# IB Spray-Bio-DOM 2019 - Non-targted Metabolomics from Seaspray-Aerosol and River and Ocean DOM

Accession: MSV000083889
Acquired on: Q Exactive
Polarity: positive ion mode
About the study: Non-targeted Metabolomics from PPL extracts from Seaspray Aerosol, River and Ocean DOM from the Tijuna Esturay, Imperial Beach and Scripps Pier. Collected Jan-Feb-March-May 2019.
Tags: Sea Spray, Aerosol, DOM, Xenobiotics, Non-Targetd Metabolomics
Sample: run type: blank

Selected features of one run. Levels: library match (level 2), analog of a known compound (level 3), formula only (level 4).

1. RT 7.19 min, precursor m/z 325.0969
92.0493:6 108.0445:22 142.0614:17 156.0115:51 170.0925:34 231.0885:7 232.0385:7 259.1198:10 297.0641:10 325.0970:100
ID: Likely formula C13H16N4O4S ([M+H]+, ion C13H17N4O4S+). Class: Benzene and substituted derivatives. (p = 0.99).
Possible structures for C13H16N4O4S [M+H]+ (probability): CCOc1nc(NS(=O)(=O)c2ccc(N)cc2)cc(OC)n1 (in silico) 0.09; CCOc1cc(NS(=O)(=O)c2ccc(N)cc2)nc(OC)n1 (in silico) 0.05; CCOc1cc(OC)nc(NS(=O)(=O)c2ccc(N)cc2)n1 (in silico) 0.03; none of these 0.83
Peaks: 325.0970 precursor; 259.1198 C13H15N4O2+ (H2O2S lost); 232.0385 C7H10N3O4S+ (C6H7N lost); 231.0885 C11H11N4O2+ (C2H6O2S lost); 170.0925 C7H12N3O2+; 156.0115 C6H6NO2S+; 142.0614 C5H8N3O2+; 108.0445 C6H6NO+; 92.0493 C6H6N+

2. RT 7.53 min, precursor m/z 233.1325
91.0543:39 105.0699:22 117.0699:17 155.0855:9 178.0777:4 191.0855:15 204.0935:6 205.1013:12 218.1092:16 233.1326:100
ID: Composition C18H17+; not identified further. (p = 1.00).
Peaks: 233.1326 precursor; 218.1092 C17H14+•; 205.1013 C16H13+ (C2H4 lost); 204.0935 C16H12+•; 191.0855 C15H11+ (C3H6 lost); 155.0855 C12H11+ (C6H6 lost); 117.0699 C9H9+; 105.0699 C8H9+; 91.0543 C7H7+

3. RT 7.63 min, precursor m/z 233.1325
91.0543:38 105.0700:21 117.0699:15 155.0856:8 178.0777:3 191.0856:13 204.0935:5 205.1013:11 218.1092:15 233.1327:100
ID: Composition C18H17+; not identified further. (p = 1.00).
Peaks: 233.1327 precursor; 218.1092 C17H14+•; 205.1013 C16H13+ (C2H4 lost); 204.0935 C16H12+•; 191.0856 C15H11+ (C3H6 lost); 155.0856 C12H11+ (C6H6 lost); 117.0699 C9H9+; 105.0700 C8H9+; 91.0543 C7H7+

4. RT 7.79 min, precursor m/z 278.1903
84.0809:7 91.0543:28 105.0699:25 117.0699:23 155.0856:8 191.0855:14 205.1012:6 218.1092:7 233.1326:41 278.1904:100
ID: C20H23N, seen as [M+H]+. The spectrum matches Amitriptyline, CN(C)CCC=C1c2ccccc2CCc2ccccc21 (MSI level 2). Belongs to Dibenzocycloheptenes.
Peaks: 278.1904 precursor; 233.1326 C18H17+ (C2H7N lost); 218.1092 C17H14+•; 205.1012 C16H13+ (piece *C=C1c2ccccc2CCc2ccccc21); 191.0855 C15H11+ (C5H13N lost); 155.0856 C12H11+; 117.0699 C9H9+; 105.0699 C8H9+; 91.0543 C7H7+ benzyl/tropylium; 84.0809 C5H10N+

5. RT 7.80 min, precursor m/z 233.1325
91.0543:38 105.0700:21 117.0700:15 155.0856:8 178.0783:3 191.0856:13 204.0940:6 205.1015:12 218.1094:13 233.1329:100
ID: Composition C18H17+; not identified further. (p = 1.00).
Peaks: 233.1329 precursor; 218.1094 C17H14+•; 205.1015 C16H13+ (C2H4 lost); 204.0940 C16H12+•; 191.0856 C15H11+ (C3H6 lost); 155.0856 C12H11+ (C6H6 lost); 117.0700 C9H9+; 105.0700 C8H9+; 91.0543 C7H7+

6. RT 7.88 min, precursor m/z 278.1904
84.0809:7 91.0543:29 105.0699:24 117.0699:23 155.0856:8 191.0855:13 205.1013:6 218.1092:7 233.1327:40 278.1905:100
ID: [M+H]+ of Amitriptyline (C20H23N); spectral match. c1ccc2c(c1)C(=CCCN(C)C)c1ccccc1CC2. Belongs to Benzenoids / Dibenzocycloheptenes.
Peaks: 278.1905 precursor; 233.1327 C18H17+ (C2H7N lost); 218.1092 C17H14+•; 205.1013 C16H13+ (piece *C=C1c2ccccc2CCc2ccccc21); 191.0855 C15H11+ (C5H13N lost); 155.0856 C12H11+; 117.0699 C9H9+; 105.0699 C8H9+; 91.0543 C7H7+ benzyl/tropylium; 84.0809 C5H10N+

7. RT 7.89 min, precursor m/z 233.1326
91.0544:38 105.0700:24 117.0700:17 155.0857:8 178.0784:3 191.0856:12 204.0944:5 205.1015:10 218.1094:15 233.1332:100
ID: Composition C18H17+; not identified further. May be an in-source fragment. (p = 1.00).
Peaks: 233.1332 precursor; 218.1094 C17H14+•; 205.1015 C16H13+ (C2H4 lost); 204.0944 C16H12+•; 191.0856 C15H11+ (C3H6 lost); 155.0857 C12H11+ (C6H6 lost); 117.0700 C9H9+; 105.0700 C8H9+; 91.0544 C7H7+

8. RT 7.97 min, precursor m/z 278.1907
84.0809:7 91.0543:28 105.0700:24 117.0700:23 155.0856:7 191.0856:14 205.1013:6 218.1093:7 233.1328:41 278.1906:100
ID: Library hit: Amitriptyline; C20H23N; [M+H]+; CN(C)CCC=C1c2ccccc2CCc2ccccc21. Class: Benzenoids > Dibenzocycloheptenes.
Peaks: 278.1906 precursor; 233.1328 C18H17+ (C2H7N lost); 218.1093 C17H14+•; 205.1013 C16H13+ (piece *C=C1c2ccccc2CCc2ccccc21); 191.0856 C15H11+ (C5H13N lost); 155.0856 C12H11+; 117.0700 C9H9+; 105.0700 C8H9+; 91.0543 C7H7+ benzyl/tropylium; 84.0809 C5H10N+

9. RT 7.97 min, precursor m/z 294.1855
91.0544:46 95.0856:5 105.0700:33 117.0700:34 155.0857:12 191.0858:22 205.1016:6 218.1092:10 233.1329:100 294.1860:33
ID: Composition C20H24NO+; not identified further. Class: Dibenzocycloheptenes. (p = 1.00).
Peaks: 294.1860 precursor; 233.1329 C18H17+ (C2H7NO lost); 218.1092 C17H14+•; 205.1016 C16H13+ (C4H11NO lost); 191.0858 C15H11+; 155.0857 C12H11+; 117.0700 C9H9+; 105.0700 C8H9+; 95.0856 C7H11+; 91.0544 C7H7+

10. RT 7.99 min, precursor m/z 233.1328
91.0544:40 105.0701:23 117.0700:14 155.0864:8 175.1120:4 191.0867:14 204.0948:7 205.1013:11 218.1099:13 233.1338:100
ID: Composition C18H17+; not identified further. May be an in-source fragment. (p = 1.00).
Peaks: 233.1338 precursor; 218.1099 C17H14+•; 205.1013 C16H13+ (C2H4 lost); 191.0867 C15H11+ (C3H6 lost); 155.0864 C12H11+ (C6H6 lost); 117.0700 C9H9+; 105.0701 C8H9+; 91.0544 C7H7+

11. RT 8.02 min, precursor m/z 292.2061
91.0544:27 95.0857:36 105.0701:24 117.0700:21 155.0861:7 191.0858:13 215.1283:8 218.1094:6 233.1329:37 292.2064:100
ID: Composition C21H26N+; not identified further. Class: Dibenzocycloheptenes. (p = 1.00).
Possible structures (probability): C[N+](C)(C)CCC=C1c2ccccc2CCc2ccccc21 as [M]+ 0.15; CCN(C)CCC=C1c2ccccc2CCc2ccccc21 as [M+H]+ 0.14; CC(C)NCCC=C1c2ccccc2CCc2ccccc21 as [M+H]+ 0.11; none of these 0.60
Peaks: 292.2064 precursor; 233.1329 C18H17+ (C3H9N lost); 218.1094 C17H14+•; 191.0858 C15H11+; 155.0861 C12H11+; 117.0700 C9H9+; 105.0701 C8H9+; 95.0857 C7H11+; 91.0544 C7H7+

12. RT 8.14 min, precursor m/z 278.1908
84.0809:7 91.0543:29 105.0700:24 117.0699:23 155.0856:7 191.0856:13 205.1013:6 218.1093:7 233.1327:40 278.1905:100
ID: C20H23N, seen as [M+H]+. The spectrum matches Amitriptyline, CN(C)CCC=C1c2ccccc2CCc2ccccc21 (MSI level 2). Compound class: Benzenoids / Dibenzocycloheptenes.
Peaks: 278.1905 precursor; 233.1327 C18H17+ (C2H7N lost); 218.1093 C17H14+•; 205.1013 C16H13+ (piece *C=C1c2ccccc2CCc2ccccc21); 191.0856 C15H11+ (C5H13N lost); 155.0856 C12H11+; 117.0699 C9H9+; 105.0700 C8H9+; 91.0543 C7H7+ benzyl/tropylium; 84.0809 C5H10N+

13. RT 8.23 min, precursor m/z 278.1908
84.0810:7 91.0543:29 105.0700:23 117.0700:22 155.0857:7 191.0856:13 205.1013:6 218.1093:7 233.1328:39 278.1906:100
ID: [M+H]+ of Amitriptyline (C20H23N); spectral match. CN(C)CCC=C1c2ccccc2CCc2ccccc21. (Dibenzocycloheptenes).
Peaks: 278.1906 precursor; 233.1328 C18H17+ (C2H7N lost); 218.1093 C17H14+•; 205.1013 C16H13+ (piece *C=C1c2ccccc2CCc2ccccc21); 191.0856 C15H11+ (C5H13N lost); 155.0857 C12H11+; 117.0700 C9H9+; 105.0700 C8H9+; 91.0543 C7H7+ benzyl/tropylium; 84.0810 C5H10N+

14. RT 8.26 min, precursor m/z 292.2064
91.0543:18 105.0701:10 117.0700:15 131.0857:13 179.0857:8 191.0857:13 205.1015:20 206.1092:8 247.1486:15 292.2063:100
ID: Likely formula C21H25N ([M+H]+, ion C21H26N+). (p = 1.00).
Possible structures for C21H25N [M+H]+ (probability): Melitracen, CN(C)CCC=C1c2ccccc2C(C)(C)c2ccccc21 0.30; CN(C)CCCC12CCC(c3ccccc31)c1ccccc12 0.09; CC1Cc2ccccc2C(=CCCN(C)C)c2ccccc21 0.07; CNCCCCC12CCC(c3ccccc31)c1ccccc12 (in silico) 0.04; none of these 0.50
Peaks: 292.2063 precursor; 247.1486 C19H19+ (C2H7N lost); 206.1092 C16H14+•; 205.1015 C16H13+ (C5H13N lost); 191.0857 C15H11+; 179.0857 C14H11+; 131.0857 C10H11+; 117.0700 C9H9+; 105.0701 C8H9+; 91.0543 C7H7+

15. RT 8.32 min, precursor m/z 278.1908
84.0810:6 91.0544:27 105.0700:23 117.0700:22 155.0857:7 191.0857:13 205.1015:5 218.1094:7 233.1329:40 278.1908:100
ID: C20H23N, seen as [M+H]+. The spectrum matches Amitriptyline, CN(C)CCC=C1c2ccccc2CCc2ccccc21 (MSI level 2). (Benzenoids > Dibenzocycloheptenes).
Peaks: 278.1908 precursor; 233.1329 C18H17+ (C2H7N lost); 218.1094 C17H14+•; 205.1015 C16H13+ (piece *C=C1c2ccccc2CCc2ccccc21); 191.0857 C15H11+ (C5H13N lost); 155.0857 C12H11+; 117.0700 C9H9+; 105.0700 C8H9+; 91.0544 C7H7+ benzyl/tropylium; 84.0810 C5H10N+

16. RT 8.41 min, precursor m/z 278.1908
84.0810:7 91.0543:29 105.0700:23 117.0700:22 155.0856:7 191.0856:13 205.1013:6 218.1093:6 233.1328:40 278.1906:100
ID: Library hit: Amitriptyline; C20H23N; [M+H]+; CN(C)CCC=C1c2ccccc2CCc2ccccc21. Class: Benzenoids / Dibenzocycloheptenes.
Peaks: 278.1906 precursor; 233.1328 C18H17+ (C2H7N lost); 218.1093 C17H14+•; 205.1013 C16H13+ (piece *C=C1c2ccccc2CCc2ccccc21); 191.0856 C15H11+ (C5H13N lost); 155.0856 C12H11+; 117.0700 C9H9+; 105.0700 C8H9+; 91.0543 C7H7+ benzyl/tropylium; 84.0810 C5H10N+

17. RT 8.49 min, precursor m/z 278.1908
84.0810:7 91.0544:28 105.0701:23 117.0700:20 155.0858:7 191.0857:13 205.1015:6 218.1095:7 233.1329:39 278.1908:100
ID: Putatively Amitriptyline (C20H23N, [M+H]+): CN(C)CCC=C1c2ccccc2CCc2ccccc21. Compound class: Benzenoids > Dibenzocycloheptenes.
Peaks: 278.1908 precursor; 233.1329 C18H17+ (C2H7N lost); 218.1095 C17H14+•; 205.1015 C16H13+ (piece *C=C1c2ccccc2CCc2ccccc21); 191.0857 C15H11+ (C5H13N lost); 155.0858 C12H11+; 117.0700 C9H9+; 105.0701 C8H9+; 91.0544 C7H7+ benzyl/tropylium; 84.0810 C5H10N+

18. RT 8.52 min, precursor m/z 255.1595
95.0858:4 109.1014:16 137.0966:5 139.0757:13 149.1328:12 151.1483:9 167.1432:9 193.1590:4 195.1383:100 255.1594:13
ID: Composition C14H23O4+; not identified further. (p = 0.99).
Peaks: 255.1594 precursor; 195.1383 C12H19O2+ (C2H4O2 lost); 193.1590 C13H21O+ (CH2O3 lost); 167.1432 C11H19O+ (C3H4O3 lost); 151.1483 C11H19+; 149.1328 C11H17+; 139.0757 C8H11O2+; 137.0966 C9H13O+; 109.1014 C8H13+; 95.0858 C7H11+

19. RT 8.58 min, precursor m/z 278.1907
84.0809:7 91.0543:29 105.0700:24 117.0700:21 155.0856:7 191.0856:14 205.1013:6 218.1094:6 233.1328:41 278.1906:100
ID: [M+H]+ of Amitriptyline (C20H23N); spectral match. CN(C)CCC=C1c2ccccc2CCc2ccccc21. Compound class: Benzenoids / Dibenzocycloheptenes.
Peaks: 278.1906 precursor; 233.1328 C18H17+ (C2H7N lost); 218.1094 C17H14+•; 205.1013 C16H13+ (piece *C=C1c2ccccc2CCc2ccccc21); 191.0856 C15H11+ (C5H13N lost); 155.0856 C12H11+; 117.0700 C9H9+; 105.0700 C8H9+; 91.0543 C7H7+ benzyl/tropylium; 84.0809 C5H10N+

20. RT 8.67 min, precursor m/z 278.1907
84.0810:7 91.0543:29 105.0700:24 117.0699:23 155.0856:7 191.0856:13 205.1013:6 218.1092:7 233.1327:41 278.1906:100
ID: C20H23N, seen as [M+H]+. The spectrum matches Amitriptyline, CN(C)CCC=C1c2ccccc2CCc2ccccc21 (MSI level 2). (Dibenzocycloheptenes).
Peaks: 278.1906 precursor; 233.1327 C18H17+ (C2H7N lost); 218.1092 C17H14+•; 205.1013 C16H13+ (piece *C=C1c2ccccc2CCc2ccccc21); 191.0856 C15H11+ (C5H13N lost); 155.0856 C12H11+; 117.0699 C9H9+; 105.0700 C8H9+; 91.0543 C7H7+ benzyl/tropylium; 84.0810 C5H10N+

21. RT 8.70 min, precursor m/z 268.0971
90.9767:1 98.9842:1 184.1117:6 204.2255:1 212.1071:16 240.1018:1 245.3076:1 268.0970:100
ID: Composition C16H14NO3+; not identified further. Class: Coumarins and derivatives. (p = 1.00).
Possible structures (probability): Coumarin 343, O=C(O)c1cc2cc3c4c(c2oc1=O)CCCN4CCC3 as [M+H-H2O]+ 0.30; Cc1cc(=O)oc2c1c(=O)n1c3c(cccc23)CCC1 as [M+H]+ 0.04; none of these 0.66
Peaks: 268.0970 precursor; 240.1018 C15H14NO2+ (CO lost); 212.1071 C14H14NO+ (C2O2 lost); 184.1117 C13H14N+ (C3O3 lost)

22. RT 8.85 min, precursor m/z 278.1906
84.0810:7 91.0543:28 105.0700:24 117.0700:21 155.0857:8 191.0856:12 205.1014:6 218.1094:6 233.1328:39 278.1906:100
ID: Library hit: Amitriptyline; C20H23N; [M+H]+; C(CCN(C)C)=C1c2ccccc2CCc2ccccc21. Class: Dibenzocycloheptenes.
Peaks: 278.1906 precursor; 233.1328 C18H17+ (C2H7N lost); 218.1094 C17H14+•; 205.1014 C16H13+ (piece *C=C1c2ccccc2CCc2ccccc21); 191.0856 C15H11+ (C5H13N lost); 155.0857 C12H11+; 117.0700 C9H9+; 105.0700 C8H9+; 91.0543 C7H7+ benzyl/tropylium; 84.0810 C5H10N+

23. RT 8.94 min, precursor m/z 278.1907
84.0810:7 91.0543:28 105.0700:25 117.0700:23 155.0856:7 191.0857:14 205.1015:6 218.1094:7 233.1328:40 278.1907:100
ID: C20H23N, seen as [M+H]+. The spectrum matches Amitriptyline, CN(C)CCC=C1c2ccccc2CCc2ccccc21 (MSI level 2). (Benzenoids > Dibenzocycloheptenes).
Peaks: 278.1907 precursor; 233.1328 C18H17+ (C2H7N lost); 218.1094 C17H14+•; 205.1015 C16H13+ (piece *C=C1c2ccccc2CCc2ccccc21); 191.0857 C15H11+ (C5H13N lost); 155.0856 C12H11+; 117.0700 C9H9+; 105.0700 C8H9+; 91.0543 C7H7+ benzyl/tropylium; 84.0810 C5H10N+

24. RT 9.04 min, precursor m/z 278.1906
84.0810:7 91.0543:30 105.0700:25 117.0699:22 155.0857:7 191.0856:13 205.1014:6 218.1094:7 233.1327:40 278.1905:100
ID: Level 2: Amitriptyline | C20H23N | [M+H]+ | CN(C)CCC=C1c2ccccc2CCc2ccccc21. Compound class: Dibenzocycloheptenes.
Peaks: 278.1905 precursor; 233.1327 C18H17+ (C2H7N lost); 218.1094 C17H14+•; 205.1014 C16H13+ (piece *C=C1c2ccccc2CCc2ccccc21); 191.0856 C15H11+ (C5H13N lost); 155.0857 C12H11+; 117.0699 C9H9+; 105.0700 C8H9+; 91.0543 C7H7+ benzyl/tropylium; 84.0810 C5H10N+

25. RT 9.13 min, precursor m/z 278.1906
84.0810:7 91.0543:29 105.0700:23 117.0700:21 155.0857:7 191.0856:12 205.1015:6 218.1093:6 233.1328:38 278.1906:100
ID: Neutral formula C20H23N ([M+H]+); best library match Amitriptyline, SMILES CN(C)CCC=C1c2ccccc2CCc2ccccc21. (Benzenoids / Dibenzocycloheptenes).
Peaks: 278.1906 precursor; 233.1328 C18H17+ (C2H7N lost); 218.1093 C17H14+•; 205.1015 C16H13+ (piece *C=C1c2ccccc2CCc2ccccc21); 191.0856 C15H11+ (C5H13N lost); 155.0857 C12H11+; 117.0700 C9H9+; 105.0700 C8H9+; 91.0543 C7H7+ benzyl/tropylium; 84.0810 C5H10N+

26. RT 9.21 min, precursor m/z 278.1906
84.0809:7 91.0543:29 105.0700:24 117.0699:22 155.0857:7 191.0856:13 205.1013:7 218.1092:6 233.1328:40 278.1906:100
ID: [M+H]+, C20H23N, CN(C)CCC=C1c2ccccc2CCc2ccccc21, Amitriptyline [level 2]. Class: Benzenoids > Dibenzocycloheptenes.
Peaks: 278.1906 precursor; 233.1328 C18H17+ (C2H7N lost); 218.1092 C17H14+•; 205.1013 C16H13+ (piece *C=C1c2ccccc2CCc2ccccc21); 191.0856 C15H11+ (C5H13N lost); 155.0857 C12H11+; 117.0699 C9H9+; 105.0700 C8H9+; 91.0543 C7H7+ benzyl/tropylium; 84.0809 C5H10N+

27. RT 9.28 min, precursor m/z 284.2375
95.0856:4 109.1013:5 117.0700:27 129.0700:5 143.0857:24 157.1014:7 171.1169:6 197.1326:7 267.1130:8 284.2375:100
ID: Composition C20H30N+; not identified further. (p = 1.00).
Peaks: 284.2375 precursor; 197.1326 C15H17+ (C5H13N lost); 171.1169 C13H15+; 157.1014 C12H13+; 143.0857 C11H11+; 129.0700 C10H9+; 117.0700 C9H9+; 109.1013 C8H13+; 95.0856 C7H11+

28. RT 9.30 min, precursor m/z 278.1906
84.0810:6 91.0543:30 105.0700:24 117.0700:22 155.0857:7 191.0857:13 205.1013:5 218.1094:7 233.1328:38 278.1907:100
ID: [M+H]+ of Amitriptyline (C20H23N); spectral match. CN(C)CCC=C1c2ccccc2CCc2ccccc21. Class: Benzenoids > Dibenzocycloheptenes.
Peaks: 278.1907 precursor; 233.1328 C18H17+ (C2H7N lost); 218.1094 C17H14+•; 205.1013 C16H13+ (piece *C=C1c2ccccc2CCc2ccccc21); 191.0857 C15H11+ (C5H13N lost); 155.0857 C12H11+; 117.0700 C9H9+; 105.0700 C8H9+; 91.0543 C7H7+ benzyl/tropylium; 84.0810 C5H10N+

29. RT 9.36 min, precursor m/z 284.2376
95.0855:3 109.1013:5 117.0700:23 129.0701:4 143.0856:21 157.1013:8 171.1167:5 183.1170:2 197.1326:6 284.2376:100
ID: Composition C20H30N+; not identified further. (p = 1.00).
Peaks: 284.2376 precursor; 197.1326 C15H17+ (C5H13N lost); 183.1170 C14H15+; 171.1167 C13H15+; 157.1013 C12H13+; 143.0856 C11H11+; 129.0701 C10H9+; 117.0700 C9H9+; 109.1013 C8H13+; 95.0855 C7H11+

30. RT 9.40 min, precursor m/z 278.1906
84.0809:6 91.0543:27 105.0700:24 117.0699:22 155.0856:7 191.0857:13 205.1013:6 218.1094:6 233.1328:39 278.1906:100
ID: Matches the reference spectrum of Amitriptyline. Formula C20H23N, ion [M+H]+, structure CN(C)CCC=C1c2ccccc2CCc2ccccc21. Compound class: Benzenoids > Dibenzocycloheptenes.
Peaks: 278.1906 precursor; 233.1328 C18H17+ (C2H7N lost); 218.1094 C17H14+•; 205.1013 C16H13+ (piece *C=C1c2ccccc2CCc2ccccc21); 191.0857 C15H11+ (C5H13N lost); 155.0856 C12H11+; 117.0699 C9H9+; 105.0700 C8H9+; 91.0543 C7H7+ benzyl/tropylium; 84.0809 C5H10N+

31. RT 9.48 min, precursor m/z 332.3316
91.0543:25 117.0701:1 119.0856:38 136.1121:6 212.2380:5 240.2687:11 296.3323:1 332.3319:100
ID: Best ion formula, uncertain: C23H42N+. (p = 0.79).
Peaks: 332.3319 precursor; 240.2687 C16H34N+ (C7H8 lost); 212.2380 C14H30N+; 136.1121 C9H14N+; 119.0856 C9H11+; 91.0543 C7H7+

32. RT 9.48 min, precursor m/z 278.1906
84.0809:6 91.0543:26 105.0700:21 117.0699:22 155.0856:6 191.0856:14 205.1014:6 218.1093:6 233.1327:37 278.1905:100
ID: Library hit: Amitriptyline; C20H23N; [M+H]+; CN(C)CCC=C1c2ccccc2CCc2ccccc21. Belongs to Benzenoids > Dibenzocycloheptenes.
Peaks: 278.1905 precursor; 233.1327 C18H17+ (C2H7N lost); 218.1093 C17H14+•; 205.1014 C16H13+ (piece *C=C1c2ccccc2CCc2ccccc21); 191.0856 C15H11+ (C5H13N lost); 155.0856 C12H11+; 117.0699 C9H9+; 105.0700 C8H9+; 91.0543 C7H7+ benzyl/tropylium; 84.0809 C5H10N+

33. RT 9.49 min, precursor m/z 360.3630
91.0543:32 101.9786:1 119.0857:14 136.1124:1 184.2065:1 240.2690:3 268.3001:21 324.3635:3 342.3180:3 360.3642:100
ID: Composition C25H46N+; not identified further. Class: Benzene and substituted derivatives. (p = 1.00).
Peaks: 360.3642 precursor; 268.3001 C18H38N+ (C7H8 lost); 240.2690 C16H34N+; 119.0857 C9H11+; 91.0543 C7H7+

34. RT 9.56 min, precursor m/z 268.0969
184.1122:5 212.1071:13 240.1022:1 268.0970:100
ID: Composition C16H14NO3+; not identified further. Class: Coumarins and derivatives. (p = 1.00).
Possible structures (probability): Coumarin 343, O=C(O)c1cc2cc3c4c(c2oc1=O)CCCN4CCC3 as [M+H-H2O]+ 0.30; Cc1cc(=O)oc2c1c(=O)n1c3c(cccc23)CCC1 as [M+H]+ 0.04; none of these 0.66
Peaks: 268.0970 precursor; 240.1022 C15H14NO2+ (CO lost); 212.1071 C14H14NO+ (C2O2 lost); 184.1122 C13H14N+ (C3O3 lost)

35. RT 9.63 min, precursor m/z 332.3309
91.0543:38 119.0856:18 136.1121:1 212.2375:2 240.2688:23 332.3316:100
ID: [M]+ of C23H42N: Benzyl-dimethyl-tetradecylammonium, CCCCCCCCCCCCCC[N+](C)(C)Cc1ccccc1, or an isomer much like it. Class: Benzene and substituted derivatives. (p = 0.96).
Possible structures for C23H42N [M]+ (probability): Benzyl-dimethyl-tetradecylammonium, CCCCCCCCCCCCCC[N+](C)(C)Cc1ccccc1 0.96; none of these 0.04
Peaks: 332.3316 precursor; 240.2688 C16H34N+ (C7H8 lost); 212.2375 C14H30N+; 119.0856 C9H11+; 91.0543 C7H7+

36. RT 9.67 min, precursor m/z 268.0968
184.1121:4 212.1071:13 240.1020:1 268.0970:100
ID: Composition C16H14NO3+; not identified further. Class: Coumarins and derivatives. (p = 1.00).
Possible structures (probability): Coumarin 343, O=C(O)c1cc2cc3c4c(c2oc1=O)CCCN4CCC3 as [M+H-H2O]+ 0.30; Cc1cc(=O)oc2c1c(=O)n1c3c(cccc23)CCC1 as [M+H]+ 0.04; none of these 0.66
Peaks: 268.0970 precursor; 240.1020 C15H14NO2+ (CO lost); 212.1071 C14H14NO+ (C2O2 lost); 184.1121 C13H14N+ (C3O3 lost)

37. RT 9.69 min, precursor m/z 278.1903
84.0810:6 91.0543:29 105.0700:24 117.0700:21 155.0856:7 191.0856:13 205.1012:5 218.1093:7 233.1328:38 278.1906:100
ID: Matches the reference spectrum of Amitriptyline. Formula C20H23N, ion [M+H]+, structure CN(C)CCC=C1c2ccccc2CCc2ccccc21. Class: Benzenoids / Dibenzocycloheptenes.
Peaks: 278.1906 precursor; 233.1328 C18H17+ (C2H7N lost); 218.1093 C17H14+•; 205.1012 C16H13+ (piece *C=C1c2ccccc2CCc2ccccc21); 191.0856 C15H11+ (C5H13N lost); 155.0856 C12H11+; 117.0700 C9H9+; 105.0700 C8H9+; 91.0543 C7H7+ benzyl/tropylium; 84.0810 C5H10N+

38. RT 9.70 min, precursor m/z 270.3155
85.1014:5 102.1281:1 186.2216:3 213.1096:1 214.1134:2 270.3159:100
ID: Composition C18H40N+; not identified further. Class: Organonitrogen compounds. (p = 1.00).
Peaks: 270.3159 precursor; 186.2216 C12H28N+ (C6H12 lost); 102.1281 C6H16N+; 85.1014 C6H13+
